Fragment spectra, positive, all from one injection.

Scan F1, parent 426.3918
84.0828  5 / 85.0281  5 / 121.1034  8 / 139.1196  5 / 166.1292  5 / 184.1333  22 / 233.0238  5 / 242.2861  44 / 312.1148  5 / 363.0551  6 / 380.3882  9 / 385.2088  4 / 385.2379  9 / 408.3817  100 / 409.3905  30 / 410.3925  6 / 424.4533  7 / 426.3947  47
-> Ion C26H52NO3+, likely [M+H]+ of C26H51NO3; structure open. Class: Fatty Acyls. Retention time: 7.8 min.
Candidates for C26H51NO3 [M+H]+, with the chance of each: CCCCCCCCCCCCCCCCNC(=O)CCCCCCCCC(=O)O (in silico), p=0.18; not listed, p=0.82
Fragment ions: 426.3947 = precursor; 408.3817 = C26H50NO2+ (loss of H2O); 380.3882 = C25H50NO+ (loss of CH2O2); 242.2861 = C16H36N+; 184.1333 = C10H18NO2+; 85.0281 = C4H5O2+

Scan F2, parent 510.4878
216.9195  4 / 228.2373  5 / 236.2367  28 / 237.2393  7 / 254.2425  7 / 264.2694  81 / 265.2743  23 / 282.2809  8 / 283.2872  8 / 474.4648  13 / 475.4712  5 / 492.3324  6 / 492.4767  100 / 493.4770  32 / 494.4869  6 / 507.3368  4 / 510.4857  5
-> Level 3: Cer 32:1;O2 | C32H63NO3 | [M+H]+. Retention time: 9.2 min.
Fragment ions: 510.4857 = precursor; 492.4767 = C32H62NO2+ (loss of H2O); 474.4648 = C32H60NO+ (loss of 2 H2O); 282.2809 = C18H36NO+; 264.2694 = C18H34N+; 236.2367 = C16H30N+

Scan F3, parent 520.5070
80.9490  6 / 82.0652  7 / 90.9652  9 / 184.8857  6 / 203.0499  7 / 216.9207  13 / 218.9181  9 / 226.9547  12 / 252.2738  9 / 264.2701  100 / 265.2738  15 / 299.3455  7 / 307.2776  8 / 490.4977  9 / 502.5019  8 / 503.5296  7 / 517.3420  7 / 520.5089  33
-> Ion formula C34H66NO2+; adduct and structure open. Class: Sphingolipids. Retention time: 9.8 min.
Fragment ions: 520.5089 = precursor; 502.5019 = C34H64NO+ (loss of H2O); 490.4977 = C33H64NO+ (loss of CH2O); 264.2701 = C18H34N+; 82.0652 = C5H8N+

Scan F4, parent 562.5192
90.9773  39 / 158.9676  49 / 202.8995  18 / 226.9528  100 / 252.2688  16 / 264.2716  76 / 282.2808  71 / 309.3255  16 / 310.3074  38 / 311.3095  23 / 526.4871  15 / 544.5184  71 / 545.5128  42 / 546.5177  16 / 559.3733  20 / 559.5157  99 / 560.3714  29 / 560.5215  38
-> Lipid: Cer 18:1;O2/18:2 (C36H67NO3, [M+H]+). Retention time: 9.3 min.
Fragment ions: 282.2808 = C18H36NO+; 252.2688 = C17H34N+

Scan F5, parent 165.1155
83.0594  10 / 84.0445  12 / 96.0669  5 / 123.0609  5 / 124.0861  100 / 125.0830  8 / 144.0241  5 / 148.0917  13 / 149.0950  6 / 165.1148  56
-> Ion formula C8H13N4+; adduct and structure open. Retention time: 9.0 min.
Fragment ions: 165.1148 = precursor; 125.0830 = C5H9N4+ (loss of C3H4); 124.0861 = C6H10N3+ (loss of C2H3N); 83.0594 = C4H7N2+ (loss of C4H6N2)

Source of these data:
Species: Homo sapiens
Mass spectrometer: impact
Run details: method: C18 reverse phase, ESI positive, Maxis Impact HD; clinical group: healthy; time: day 0; material: feces; extract: ethanol-water (9:1)
Title: Malawi Legume Study
Keywords: Stool, metabolomics
